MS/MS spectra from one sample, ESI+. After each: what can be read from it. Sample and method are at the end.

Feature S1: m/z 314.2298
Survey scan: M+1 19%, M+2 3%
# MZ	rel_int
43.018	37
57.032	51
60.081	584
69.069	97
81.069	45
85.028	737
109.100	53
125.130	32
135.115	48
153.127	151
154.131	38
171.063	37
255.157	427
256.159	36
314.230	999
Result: Lipid: CAR 10:1 (C17H31NO4, [M+H]+). RT = 532 s Energy setting: 20.
Peak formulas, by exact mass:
  314.230: C17H32NO4+ (precursor)
  255.157: C14H23O4+ loss of C3H9N
  153.127: C10H17O+
  135.115: C10H15+
  109.100: C8H13+
  85.028: C4H5O2+
  81.069: C6H9+
  69.069: C5H9+
  60.081: C3H10N+
  57.032: C3H5O+
  43.018: C2H3O+

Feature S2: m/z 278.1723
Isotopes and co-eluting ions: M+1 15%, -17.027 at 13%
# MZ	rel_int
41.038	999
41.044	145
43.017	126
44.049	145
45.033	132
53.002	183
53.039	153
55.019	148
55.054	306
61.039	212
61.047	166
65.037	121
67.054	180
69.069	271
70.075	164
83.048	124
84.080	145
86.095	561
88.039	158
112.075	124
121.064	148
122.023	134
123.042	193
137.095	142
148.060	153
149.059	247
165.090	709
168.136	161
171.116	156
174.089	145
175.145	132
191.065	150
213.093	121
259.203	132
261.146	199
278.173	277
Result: Ion formula C16H24NO3+; adduct and structure open. Confidence 0.95. RT = 533 s Energy setting: 20.
Peak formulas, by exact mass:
  278.173: C16H24NO3+ (precursor)
  174.089: C11H12NO+
  171.116: C13H15+
  165.090: C10H13O2+
  149.059: C9H9O2+
  137.095: C9H13O+
  122.023: C6H4NO2+
  121.064: C8H9O+
  112.075: C6H10NO+
  88.039: C3H6NO2+
  86.095: C5H12N+
  84.080: C5H10N+
  83.048: C5H7O+
  69.069: C5H9+
  67.054: C5H7+
  65.037: C5H5+
  55.054: C4H7+
  53.002: C3HO+
  45.033: C2H5O+
  44.049: C2H6N+
  43.017: C2H3O+
  41.038: C3H5+

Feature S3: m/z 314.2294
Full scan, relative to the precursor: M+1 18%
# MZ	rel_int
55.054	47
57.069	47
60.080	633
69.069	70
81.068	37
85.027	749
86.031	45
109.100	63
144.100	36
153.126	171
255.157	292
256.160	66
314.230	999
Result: Level 3: CAR 10:1 | C17H31NO4 | [M+H]+. RT = 533 s Energy setting: 20.
Peak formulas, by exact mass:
  314.230: C17H32NO4+ (precursor)
  255.157: C14H23O4+ loss of C3H9N
  153.126: C10H17O+
  144.100: C7H14NO2+
  109.100: C8H13+
  85.027: C4H5O2+
  81.068: C6H9+
  69.069: C5H9+
  60.080: C3H10N+
  57.069: C4H9+
  55.054: C4H7+

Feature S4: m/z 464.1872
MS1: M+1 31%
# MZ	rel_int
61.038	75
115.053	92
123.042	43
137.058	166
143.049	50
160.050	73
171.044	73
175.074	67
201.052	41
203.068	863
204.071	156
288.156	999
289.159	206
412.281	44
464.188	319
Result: C23H30NO9+; most likely C23H29NO9 as [M+H]+. No structure assigned. Class: Organooxygen compounds. Confidence 0.94. RT = 533 s Energy setting: 20.
Peak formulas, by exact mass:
  464.188: C23H30NO9+ (precursor)
  288.156: C17H22NO3+
  203.068: C12H11O3+
  201.052: C12H9O3+
  175.074: C11H11O2+
  171.044: C11H7O2+
  143.049: C10H7O+
  137.058: C8H9O2+
  115.053: C9H7+
Ranked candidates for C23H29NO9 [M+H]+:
  COc1cc(C=CC=CC(=O)N2CCCCC2)ccc1OC1OC(C(=O)O)C(O)C(O)C1O (in silico) (21%)
  COc1ccc(C=CC=CC(=O)N2CCCCC2)cc1OC1OC(C(=O)O)C(O)C(O)C1O (in silico) (3%)
  other (76%)

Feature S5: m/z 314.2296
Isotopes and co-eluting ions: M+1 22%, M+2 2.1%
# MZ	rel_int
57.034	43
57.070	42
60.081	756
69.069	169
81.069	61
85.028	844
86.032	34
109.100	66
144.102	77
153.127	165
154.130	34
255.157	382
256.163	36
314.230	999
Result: Level 3: CAR 10:1 | C17H31NO4 | [M+H]+. RT = 534 s Energy setting: 20.
Peak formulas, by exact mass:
  314.230: C17H32NO4+ (precursor)
  255.157: C14H23O4+ loss of C3H9N
  153.127: C10H17O+
  144.102: C7H14NO2+
  109.100: C8H13+
  85.028: C4H5O2+
  81.069: C6H9+
  69.069: C5H9+
  60.081: C3H10N+
  57.070: C4H9+
  57.034: C3H5O+

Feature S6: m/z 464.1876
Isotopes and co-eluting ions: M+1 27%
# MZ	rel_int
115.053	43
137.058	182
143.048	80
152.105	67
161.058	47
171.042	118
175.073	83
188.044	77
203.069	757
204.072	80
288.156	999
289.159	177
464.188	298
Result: C23H30NO9+; most likely C23H29NO9 as [M+H]+. No structure assigned. Class: Organooxygen compounds. Confidence 0.94. RT = 534 s Energy setting: 20.
Peak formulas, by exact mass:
  464.188: C23H30NO9+ (precursor)
  288.156: C17H22NO3+
  203.069: C12H11O3+
  171.042: C11H7O2+
  161.058: C10H9O2+
  152.105: C9H14NO+
  143.048: C10H7O+
  137.058: C8H9O2+
  115.053: C9H7+
Ranked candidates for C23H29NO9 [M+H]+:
  COc1cc(C=CC=CC(=O)N2CCCCC2)ccc1OC1OC(C(=O)O)C(O)C(O)C1O (in silico) (21%)
  COc1ccc(C=CC=CC(=O)N2CCCCC2)cc1OC1OC(C(=O)O)C(O)C(O)C1O (in silico) (3%)
  other (76%)

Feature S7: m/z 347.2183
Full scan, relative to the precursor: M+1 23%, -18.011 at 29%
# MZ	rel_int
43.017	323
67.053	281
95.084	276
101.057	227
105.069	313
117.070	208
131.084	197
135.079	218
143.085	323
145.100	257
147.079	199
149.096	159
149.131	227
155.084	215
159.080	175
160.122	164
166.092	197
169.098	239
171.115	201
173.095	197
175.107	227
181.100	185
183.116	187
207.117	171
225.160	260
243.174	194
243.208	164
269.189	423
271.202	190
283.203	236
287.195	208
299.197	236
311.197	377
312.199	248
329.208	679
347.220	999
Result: Ion formula C21H31O4+; adduct and structure open. Confidence 0.99. RT = 534 s Energy setting: 20.
Peak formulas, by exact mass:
  347.220: C21H31O4+ (precursor)
  329.208: C21H29O3+ loss of H2O
  299.197: C20H27O2+ loss of CH4O2
  283.203: C20H27O+ loss of CH2O2 + H2O
  269.189: C19H25O+ loss of C2H6O3
  243.208: C18H27+
  183.116: C14H15+
  181.100: C14H13+
  173.095: C12H13O+
  171.115: C13H15+
  159.080: C11H11O+
  155.084: C12H11+
  149.131: C11H17+
  149.096: C10H13O+
  147.079: C10H11O+
  145.100: C11H13+
  143.085: C11H11+
  135.079: C9H11O+
  117.070: C9H9+
  105.069: C8H9+
  67.053: C5H7+
  43.017: C2H3O+

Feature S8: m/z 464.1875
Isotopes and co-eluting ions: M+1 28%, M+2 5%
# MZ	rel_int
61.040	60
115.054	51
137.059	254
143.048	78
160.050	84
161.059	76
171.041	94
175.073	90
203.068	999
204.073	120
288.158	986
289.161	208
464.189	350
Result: C23H30NO9+; most likely C23H29NO9 as [M+H]+. No structure assigned. Confidence 0.95. RT = 535 s Energy setting: 20.
Peak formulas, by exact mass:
  464.189: C23H30NO9+ (precursor)
  288.158: C17H22NO3+
  203.068: C12H11O3+
  175.073: C11H11O2+
  161.059: C10H9O2+
  143.048: C10H7O+
  137.059: C8H9O2+
  115.054: C9H7+
Ranked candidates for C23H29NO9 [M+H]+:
  COc1cc(C=CC=CC(=O)N2CCCCC2)ccc1OC1OC(C(=O)O)C(O)C(O)C1O (in silico) (21%)
  COc1ccc(C=CC=CC(=O)N2CCCCC2)cc1OC1OC(C(=O)O)C(O)C(O)C1O (in silico) (3%)
  other (76%)

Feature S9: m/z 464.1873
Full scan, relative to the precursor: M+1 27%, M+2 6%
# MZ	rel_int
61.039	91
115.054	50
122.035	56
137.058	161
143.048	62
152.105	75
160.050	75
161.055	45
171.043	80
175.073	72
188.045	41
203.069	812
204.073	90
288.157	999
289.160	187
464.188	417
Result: C23H30NO9+; most likely C23H29NO9 as [M+H]+. No structure assigned. Confidence 0.94. RT = 535 s Energy setting: 20.
Peak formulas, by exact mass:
  464.188: C23H30NO9+ (precursor)
  288.157: C17H22NO3+
  203.069: C12H11O3+
  175.073: C11H11O2+
  171.043: C11H7O2+
  152.105: C9H14NO+
  143.048: C10H7O+
  137.058: C8H9O2+
  115.054: C9H7+
Ranked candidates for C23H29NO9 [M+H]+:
  COc1cc(C=CC=CC(=O)N2CCCCC2)ccc1OC1OC(C(=O)O)C(O)C(O)C1O (in silico) (21%)
  COc1ccc(C=CC=CC(=O)N2CCCCC2)cc1OC1OC(C(=O)O)C(O)C(O)C1O (in silico) (3%)
  other (76%)

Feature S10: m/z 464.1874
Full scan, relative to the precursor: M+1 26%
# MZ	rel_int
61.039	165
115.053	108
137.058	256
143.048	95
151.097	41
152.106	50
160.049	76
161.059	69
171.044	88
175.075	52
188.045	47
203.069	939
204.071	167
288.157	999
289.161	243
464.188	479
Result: C23H30NO9+; most likely C23H29NO9 as [M+H]+. No structure assigned. Confidence 0.93. RT = 536 s Energy setting: 20.
Peak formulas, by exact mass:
  464.188: C23H30NO9+ (precursor)
  288.157: C17H22NO3+
  203.069: C12H11O3+
  175.075: C11H11O2+
  161.059: C10H9O2+
  152.106: C9H14NO+
  143.048: C10H7O+
  137.058: C8H9O2+
  115.053: C9H7+
Ranked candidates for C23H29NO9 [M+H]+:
  COc1cc(C=CC=CC(=O)N2CCCCC2)ccc1OC1OC(C(=O)O)C(O)C(O)C1O (in silico) (21%)
  COc1ccc(C=CC=CC(=O)N2CCCCC2)cc1OC1OC(C(=O)O)C(O)C(O)C1O (in silico) (3%)
  other (76%)

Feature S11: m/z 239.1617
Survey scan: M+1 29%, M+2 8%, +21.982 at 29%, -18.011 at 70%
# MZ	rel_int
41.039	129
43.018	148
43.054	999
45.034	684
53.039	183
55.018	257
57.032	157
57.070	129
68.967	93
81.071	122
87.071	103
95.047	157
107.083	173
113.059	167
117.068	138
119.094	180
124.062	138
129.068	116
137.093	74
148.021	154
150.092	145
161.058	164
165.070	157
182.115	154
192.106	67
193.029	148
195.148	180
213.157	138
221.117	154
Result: Ion formula C14H23O3+; adduct and structure open. Confidence 0.92. RT = 536 s Energy setting: 20.
Peak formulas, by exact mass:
  129.068: C10H9+
  113.059: C6H9O2+
  57.070: C4H9+
  57.032: C3H5O+
  55.018: C3H3O+
  45.034: C2H5O+
  43.054: C3H7+
  43.018: C2H3O+
  41.039: C3H5+

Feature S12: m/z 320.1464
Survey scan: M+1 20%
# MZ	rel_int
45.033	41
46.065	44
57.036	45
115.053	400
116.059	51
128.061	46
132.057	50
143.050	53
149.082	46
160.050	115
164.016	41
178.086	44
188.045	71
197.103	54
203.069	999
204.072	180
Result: Ion formula C17H22NO5+; adduct and structure open. Confidence 0.91. RT = 537 s Energy setting: 20.
Peak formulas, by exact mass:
  203.069: C12H11O3+
  160.050: C10H8O2+•
  115.053: C9H7+
  46.065: C2H8N+
  45.033: C2H5O+

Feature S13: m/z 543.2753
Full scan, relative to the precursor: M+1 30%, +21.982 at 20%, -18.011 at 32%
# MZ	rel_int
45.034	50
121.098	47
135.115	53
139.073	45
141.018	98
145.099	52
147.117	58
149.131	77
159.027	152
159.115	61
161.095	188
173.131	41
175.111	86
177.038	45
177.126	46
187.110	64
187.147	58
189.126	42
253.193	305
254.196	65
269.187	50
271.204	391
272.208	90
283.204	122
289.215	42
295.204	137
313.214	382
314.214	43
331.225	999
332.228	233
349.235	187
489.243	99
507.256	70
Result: C27H43O11+; most likely C27H42O11 as [M+H]+. No structure assigned. Confidence 0.90. RT = 537 s Energy setting: 20.
Peak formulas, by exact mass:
  507.256: C27H39O9+ loss of 2 H2O
  489.243: C27H37O8+ loss of 3 H2O
  349.235: C21H33O4+
  331.225: C21H31O3+
  313.214: C21H29O2+
  295.204: C21H27O+
  289.215: C19H29O2+
  283.204: C20H27O+
  271.204: C19H27O+
  269.187: C19H25O+
  253.193: C19H25+
  189.126: C13H17O+
  187.147: C14H19+
  187.110: C13H15O+
  177.126: C12H17O+
  177.038: C6H9O6+
  175.111: C12H15O+
  173.131: C13H17+
  161.095: C11H13O+
  159.115: C12H15+
  159.027: C6H7O5+
  149.131: C11H17+
  145.099: C11H13+
  141.018: C6H5O4+
  135.115: C10H15+
  45.034: C2H5O+
Ranked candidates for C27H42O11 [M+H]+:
  CC12CCC(OC3OC(C(=O)O)C(O)C(O)C3O)CC1CCC1C2C(=O)CC2(C)C1CCC2(O)C(O)CO (16%)
  Cortolone-3-glucuronide, CC12CC(OC3OC(C(=O)O)C(O)C(O)C3O)CCC1CCC1C2C(=O)CC2(C)C1CCC2(O)C(O)CO (7%)
  CC12CCC(O)CC1CCC1C2C(O)CC2(C)C1CCC2(O)C(=O)COC1OC(C(=O)O)C(O)C(O)C1O (4%)
  other (73%)

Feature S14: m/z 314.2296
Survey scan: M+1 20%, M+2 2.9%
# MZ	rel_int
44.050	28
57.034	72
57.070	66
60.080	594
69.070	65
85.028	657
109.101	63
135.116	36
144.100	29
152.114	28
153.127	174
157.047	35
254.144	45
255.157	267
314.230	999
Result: Fragments are those of a acylcarnitine. Mass fits CAR 10:1, C17H31NO4, as [M+H]+. RT = 538 s Energy setting: 20.
Peak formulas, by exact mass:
  314.230: C17H32NO4+ (precursor)
  255.157: C14H23O4+ loss of C3H9N
  153.127: C10H17O+
  144.100: C7H14NO2+
  135.116: C10H15+
  109.101: C8H13+
  85.028: C4H5O2+
  69.070: C5H9+
  60.080: C3H10N+
  57.070: C4H9+
  57.034: C3H5O+
  44.050: C2H6N+

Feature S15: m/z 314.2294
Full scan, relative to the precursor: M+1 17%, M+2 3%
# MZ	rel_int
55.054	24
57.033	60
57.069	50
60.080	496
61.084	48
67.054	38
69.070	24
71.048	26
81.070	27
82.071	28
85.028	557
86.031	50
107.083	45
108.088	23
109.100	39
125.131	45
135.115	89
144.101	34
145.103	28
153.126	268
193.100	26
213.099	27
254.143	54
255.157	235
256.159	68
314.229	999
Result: Fragments are those of a acylcarnitine. Mass fits CAR 10:1, C17H31NO4, as [M+H]+. RT = 538 s Energy setting: 20.
Peak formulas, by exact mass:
  314.229: C17H32NO4+ (precursor)
  255.157: C14H23O4+ loss of C3H9N
  153.126: C10H17O+
  144.101: C7H14NO2+
  125.131: C9H17+
  109.100: C8H13+
  85.028: C4H5O2+
  81.070: C6H9+
  71.048: C4H7O+
  69.070: C5H9+
  67.054: C5H7+
  60.080: C3H10N+
  57.069: C4H9+
  57.033: C3H5O+
  55.054: C4H7+

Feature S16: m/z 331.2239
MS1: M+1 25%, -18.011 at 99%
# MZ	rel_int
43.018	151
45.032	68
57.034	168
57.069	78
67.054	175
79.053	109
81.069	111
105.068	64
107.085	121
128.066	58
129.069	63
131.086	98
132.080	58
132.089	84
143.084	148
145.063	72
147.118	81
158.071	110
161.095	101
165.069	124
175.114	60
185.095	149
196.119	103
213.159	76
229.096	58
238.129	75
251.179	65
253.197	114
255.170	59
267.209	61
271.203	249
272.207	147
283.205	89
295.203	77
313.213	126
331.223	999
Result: Ion formula C21H31O3+; adduct and structure open. Confidence 0.99. RT = 538 s Energy setting: 20.
Peak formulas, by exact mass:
  331.223: C21H31O3+ (precursor)
  313.213: C21H29O2+ loss of H2O
  295.203: C21H27O+ loss of 2 H2O
  271.203: C19H27O+ loss of C2H4O2
  267.209: C20H27+ loss of CH2O2 + H2O
  185.095: C13H13O+
  165.069: C13H9+
  161.095: C11H13O+
  158.071: C11H10O+•
  145.063: C10H9O+
  143.084: C11H11+
  129.069: C10H9+
  107.085: C8H11+
  81.069: C6H9+
  79.053: C6H7+
  67.054: C5H7+
  57.069: C4H9+
  57.034: C3H5O+
  45.032: C2H5O+
  43.018: C2H3O+
Ranked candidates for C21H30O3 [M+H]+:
  Trestolone acetate, CC(=O)OC1CCC2C3C(C)CC4=CC(=O)CCC4C3CCC12C (16%)
  CC(=O)OC1CCC2(C)C(CCC3C4=CCC(=O)C4(C)CCC32)C1 (7%)
  CC(=O)OC1CCC2C3CC4C5C(=O)CCC(C)(C3CCC12C)C45 (7%)
  other (70%)

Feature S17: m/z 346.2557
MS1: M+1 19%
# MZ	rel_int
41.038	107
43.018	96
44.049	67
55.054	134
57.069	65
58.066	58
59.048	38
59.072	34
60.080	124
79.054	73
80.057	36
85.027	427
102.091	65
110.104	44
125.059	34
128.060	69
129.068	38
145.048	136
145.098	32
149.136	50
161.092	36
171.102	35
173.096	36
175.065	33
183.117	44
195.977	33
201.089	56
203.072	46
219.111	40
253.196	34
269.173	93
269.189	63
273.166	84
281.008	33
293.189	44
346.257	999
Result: [M+H]+ of CAR 11:0;O, C18H35NO5 (rule-based lipid annotation). RT = 538 s Energy setting: 20.
Peak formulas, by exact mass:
  346.257: C18H36NO5+ (precursor)
  269.173: C15H25O4+ loss of C3H11NO
  173.096: C12H13O+
  145.048: C6H9O4+
  125.059: C7H9O2+
  102.091: C5H12NO+
  85.027: C4H5O2+
  79.054: C6H7+
  60.080: C3H10N+
  59.048: C3H7O+
  58.066: C3H8N+
  57.069: C4H9+
  55.054: C4H7+
  44.049: C2H6N+
  43.018: C2H3O+
  41.038: C3H5+

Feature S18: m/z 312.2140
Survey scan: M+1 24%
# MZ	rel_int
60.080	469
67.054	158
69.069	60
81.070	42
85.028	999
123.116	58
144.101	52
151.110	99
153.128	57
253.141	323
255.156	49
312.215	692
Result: acylcarnitine; CAR 10:2; C17H29NO4; [M+H]+. RT = 539 s Energy setting: 20.
Peak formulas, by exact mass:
  312.215: C17H30NO4+ (precursor)
  253.141: C14H21O4+ loss of C3H9N
  151.110: C10H15O+
  144.101: C7H14NO2+
  123.116: C9H15+
  85.028: C4H5O2+
  81.070: C6H9+
  69.069: C5H9+
  67.054: C5H7+
  60.080: C3H10N+

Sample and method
Sample origin: Homo sapiens
MS platform: Bruker TIMS tof MS
Study design: Evaluates filter aided sample preparation (FASP) as a way to isolate both protein and metabolite fractions from one urine sample. Metabolite profiles of FASP filtrate and FASP residue (concentrate) are compared with untreated raw urine by LC-MS.
Preparation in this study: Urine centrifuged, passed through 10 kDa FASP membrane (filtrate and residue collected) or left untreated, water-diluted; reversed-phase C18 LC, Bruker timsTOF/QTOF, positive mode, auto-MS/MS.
Sample: extract: FASP residue (concentrate); material: urine; chromatography: Reversed phase; Bruker Intensity Solo 1.8 C18-2 (2.1 × 100 mm 1.8 μm 90 Å)
Title: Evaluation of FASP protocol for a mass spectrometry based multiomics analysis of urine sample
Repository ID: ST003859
